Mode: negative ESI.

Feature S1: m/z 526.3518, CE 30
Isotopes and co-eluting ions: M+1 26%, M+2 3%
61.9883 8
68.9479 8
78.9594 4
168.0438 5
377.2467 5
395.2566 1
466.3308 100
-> Likely formula C24H52NO6P ([M+HCOO]-, ion C25H53NO8P-). Class: Glycerophospholipids. Estimated probability 0.98. Elutes at 5.8 min.
Fragment ions: 168.0438 C4H11NO4P-; 377.2467 C19H38O5P-; 466.3308 C23H49NO6P- loss of C2H4O2

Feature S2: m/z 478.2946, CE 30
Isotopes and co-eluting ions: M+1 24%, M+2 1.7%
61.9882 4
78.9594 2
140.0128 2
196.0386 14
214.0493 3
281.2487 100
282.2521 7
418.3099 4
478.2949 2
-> [M-H]- of LPE 18:1, C23H46NO7P (rule-based lipid annotation). The chain is known only by its carbons and double bonds. Elutes at 5.3 min.
Fragment ions: 196.0386 C5H11NO5P-; 281.2487 C18H33O2-; 478.2949 C23H45NO7P- precursor

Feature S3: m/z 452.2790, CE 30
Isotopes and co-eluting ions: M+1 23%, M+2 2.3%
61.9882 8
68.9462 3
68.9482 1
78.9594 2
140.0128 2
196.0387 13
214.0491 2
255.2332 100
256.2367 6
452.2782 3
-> lysophosphatidylethanolamine; LPE 16:0; C21H44NO7P; [M-H]-. Elutes at 5.1 min.
Fragment ions: 196.0387 C5H11NO5P-; 255.2332 C16H31O2-; 452.2782 C21H43NO7P- precursor

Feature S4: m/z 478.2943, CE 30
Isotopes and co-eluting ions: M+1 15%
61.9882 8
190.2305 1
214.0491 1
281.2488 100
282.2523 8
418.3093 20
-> Level 3: LPE 18:1 | C23H46NO7P | [M-H]-. Elutes at 4.8 min.
Fragment ions: 281.2488 C18H33O2-

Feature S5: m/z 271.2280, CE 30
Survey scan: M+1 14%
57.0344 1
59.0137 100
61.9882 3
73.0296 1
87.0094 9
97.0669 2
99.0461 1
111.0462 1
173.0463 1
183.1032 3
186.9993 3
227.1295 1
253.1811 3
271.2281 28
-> Ion formula C16H31O3-; adduct and structure open. Estimated probability 0.98. Elutes at 5.5 min.
Fragment ions: 59.0137 C2H3O2-; 87.0094 C3H3O3-; 271.2281 C16H31O3- precursor

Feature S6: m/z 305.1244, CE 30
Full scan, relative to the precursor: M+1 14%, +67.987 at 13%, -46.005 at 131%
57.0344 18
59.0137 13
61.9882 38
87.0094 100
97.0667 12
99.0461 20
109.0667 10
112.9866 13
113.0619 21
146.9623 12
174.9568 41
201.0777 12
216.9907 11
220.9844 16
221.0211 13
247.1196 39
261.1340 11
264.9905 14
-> Ion formula C13H21O8-; adduct and structure open. This ion alone may not settle the call. Estimated probability 0.94. Elutes at 4.7 min.
Fragment ions: 57.0344 C3H5O-; 59.0137 C2H3O2-; 87.0094 C3H3O3-; 97.0667 C6H9O-; 99.0461 C5H7O2-; 109.0667 C7H9O-; 113.0619 C6H9O2-; 201.0777 C9H13O5-; 247.1196 C11H19O6- loss of C2H2O2; 261.1340 C12H21O6- loss of CO2

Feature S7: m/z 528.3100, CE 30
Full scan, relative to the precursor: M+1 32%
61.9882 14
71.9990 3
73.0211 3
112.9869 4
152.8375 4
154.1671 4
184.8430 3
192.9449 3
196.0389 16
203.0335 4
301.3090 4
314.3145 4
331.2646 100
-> Lipid: LPE 22:4 (C27H48NO7P, [M-H]-). Elutes at 5.1 min.
Fragment ions: 196.0389 C5H11NO5P-; 331.2646 C22H35O2-

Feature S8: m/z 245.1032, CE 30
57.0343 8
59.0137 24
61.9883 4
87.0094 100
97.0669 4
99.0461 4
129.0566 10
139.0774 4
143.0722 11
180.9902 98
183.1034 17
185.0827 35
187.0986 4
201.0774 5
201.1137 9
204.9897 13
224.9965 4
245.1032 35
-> Ion formula C11H17O6-; adduct and structure open. Estimated probability 1.00. Elutes at 4.8 min.
Fragment ions: 57.0343 C3H5O-; 59.0137 C2H3O2-; 87.0094 C3H3O3-; 99.0461 C5H7O2-; 129.0566 C6H9O3-; 143.0722 C7H11O3-; 183.1034 C10H15O3- loss of CH2O3; 185.0827 C9H13O4- loss of C2H4O2; 187.0986 C9H15O4- loss of C2H2O2; 201.0774 C9H13O5- loss of C2H4O; 201.1137 C10H17O4- loss of CO2; 245.1032 C11H17O6- precursor

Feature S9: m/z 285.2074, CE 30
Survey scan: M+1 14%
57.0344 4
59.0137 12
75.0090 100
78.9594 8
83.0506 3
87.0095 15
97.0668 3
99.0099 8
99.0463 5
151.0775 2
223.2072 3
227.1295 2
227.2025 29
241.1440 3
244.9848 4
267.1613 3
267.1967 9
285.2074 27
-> Likely formula C16H30O4 ([M-H]-, ion C16H29O4-). Estimated probability 0.95. Elutes at 5.1 min.
Chance of each structure for C16H30O4 [M-H]-: 2-tetradecanoyloxyacetic acid, CCCCCCCCCCCCCC(=O)OCC(=O)O (44%); (2-hydroxyacetyl) tetradecanoate, CCCCCCCCCCCCCC(=O)OC(=O)CO (4%); not listed (52%)
Fragment ions: 59.0137 C2H3O2-; 75.0090 C2H3O3-; 87.0095 C3H3O3-; 227.2025 C14H27O2- loss of C2H2O2; 267.1967 C16H27O3- loss of H2O; 285.2074 C16H29O4- precursor

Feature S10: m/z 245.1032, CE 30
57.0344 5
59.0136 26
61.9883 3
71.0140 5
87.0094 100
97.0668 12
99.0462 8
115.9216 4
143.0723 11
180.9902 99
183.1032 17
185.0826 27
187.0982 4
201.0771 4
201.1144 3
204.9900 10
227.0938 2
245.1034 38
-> Ion formula C11H17O6-; adduct and structure open. Estimated probability 1.00. Elutes at 5.9 min.
Fragment ions: 57.0344 C3H5O-; 59.0136 C2H3O2-; 71.0140 C3H3O2-; 87.0094 C3H3O3-; 97.0668 C6H9O-; 143.0723 C7H11O3-; 183.1032 C10H15O3- loss of CH2O3; 185.0826 C9H13O4- loss of C2H4O2; 245.1034 C11H17O6- precursor

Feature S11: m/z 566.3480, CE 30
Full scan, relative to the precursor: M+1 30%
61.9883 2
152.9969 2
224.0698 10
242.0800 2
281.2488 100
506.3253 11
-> Lipid: LPC 18:1 (C26H52NO7P, [M+HCOO]-). Double-bond position and branching are not determined. Elutes at 5.1 min.
Fragment ions: 224.0698 C7H15NO5P-; 281.2488 C18H33O2-; 506.3253 C25H49NO7P- loss of C2H4O2

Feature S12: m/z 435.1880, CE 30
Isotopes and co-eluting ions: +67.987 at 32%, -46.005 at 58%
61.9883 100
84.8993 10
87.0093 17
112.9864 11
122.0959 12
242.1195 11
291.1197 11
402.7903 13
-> No annotation. Elutes at 5.2 min.

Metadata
Sample origin: Homo sapiens
Acquired on: Thermo Q Exactive Orbitrap
Preparation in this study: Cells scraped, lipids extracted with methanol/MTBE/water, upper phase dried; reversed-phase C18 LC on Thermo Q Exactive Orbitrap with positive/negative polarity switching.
Sample: strain: MiaPaCa-2; extract: methanol/MTBE/water lipid extraction (upper MTBE phase); material: pancreatic cancer cells; chromatography: Reversed phase; Cadenza CD-C18 HPLC column (3.0 μm) 2.0 mm i.d. x 150 mm length (Imtakt, CD025)
Data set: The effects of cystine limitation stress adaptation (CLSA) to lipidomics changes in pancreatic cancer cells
